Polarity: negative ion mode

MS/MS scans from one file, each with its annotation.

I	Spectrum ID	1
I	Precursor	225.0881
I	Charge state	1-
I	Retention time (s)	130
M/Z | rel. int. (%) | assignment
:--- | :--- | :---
82.0299 | 15 | C4H4NO-
108.0456 | 11 | C6H6NO-
164.0717 | 9 | C9H10NO2- (loss of CH3NO2)
181.0984 | 40 | C9H13N2O2- (loss of CO2)
225.0882 | 100 | precursor
Interpretation: Ion C10H13N2O4-, likely [M-H]- of C10H14N2O4; structure open. (p = 0.91)

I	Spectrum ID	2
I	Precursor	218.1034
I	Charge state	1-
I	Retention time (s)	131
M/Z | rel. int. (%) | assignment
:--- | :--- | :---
71.0139 | 13 | C3H3O2-
71.0503 | 23 | C4H7O- from *C(C)(C)CO
88.0405 | 100 | C3H6NO2-
99.0452 | 7 | C5H7O2-
116.0718 | 3 | C5H10NO2-
146.0824 | 60 | C6H12NO3- from *NC(=O)C(O)C(C)(C)CO
202.0788 | 22 | 
203.0814 | 3 | 
218.1035 | 53 | precursor
Interpretation: Neutral formula C9H17NO5 ([M-H]-); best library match pantothenic acid, SMILES CC(C)(CO)C(O)C(=O)NCCC(=O)O.

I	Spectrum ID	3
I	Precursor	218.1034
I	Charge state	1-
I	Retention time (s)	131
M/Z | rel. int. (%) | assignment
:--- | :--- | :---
71.0139 | 13 | C3H3O2-
71.0503 | 25 | C4H7O- from *C(C)(C)CO
79.9573 | 3 | 
88.0404 | 100 | C3H6NO2-
99.0451 | 7 | C5H7O2-
116.0716 | 3 | C5H10NO2-
139.0400 | 9 | 
146.0824 | 50 | C6H12NO3- from *NC(=O)C(O)C(C)(C)CO
202.0788 | 19 | 
218.1034 | 49 | precursor
Interpretation: C9H17NO5, seen as [M-H]-. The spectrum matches pantothenic acid, CC(C)(CO)C(O)C(=O)NCCC(=O)O (MSI level 2).

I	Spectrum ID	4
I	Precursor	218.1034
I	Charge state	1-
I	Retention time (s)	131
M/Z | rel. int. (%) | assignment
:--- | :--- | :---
71.0503 | 27 | C4H7O- from *C(C)(C)CO
88.0404 | 100 | C3H6NO2-
146.0823 | 48 | C6H12NO3- from *NC(=O)C(O)C(C)(C)CO
218.1031 | 45 | precursor
Interpretation: C9H17NO5, seen as [M-H]-; assigned to pantothenic acid, CC(C)(CO)C(O)C(=O)NCCC(=O)O. Likely class: Organooxygen compounds. (p = 0.97).
Structure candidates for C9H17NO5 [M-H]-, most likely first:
- pantothenic acid, CC(C)(CO)C(O)C(=O)NCCC(=O)O, p=97%
- something else, p=3%

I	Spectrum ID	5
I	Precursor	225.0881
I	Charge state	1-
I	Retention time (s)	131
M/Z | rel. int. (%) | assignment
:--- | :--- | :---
59.0139 | 30 | C2H3O2-
66.0349 | 35 | C4H4N-
80.9652 | 28 | 
82.0298 | 40 | C4H4NO-
94.0298 | 45 | C5H4NO-
108.0455 | 100 | C6H6NO-
123.0564 | 53 | C6H7N2O-
163.0876 | 32 | C9H11N2O- (loss of CH2O3)
164.0717 | 31 | C9H10NO2- (loss of CH3NO2)
225.0880 | 48 | precursor
Interpretation: Ion C10H13N2O4-, likely [M-H]- of C10H14N2O4; structure open. (p = 0.87)
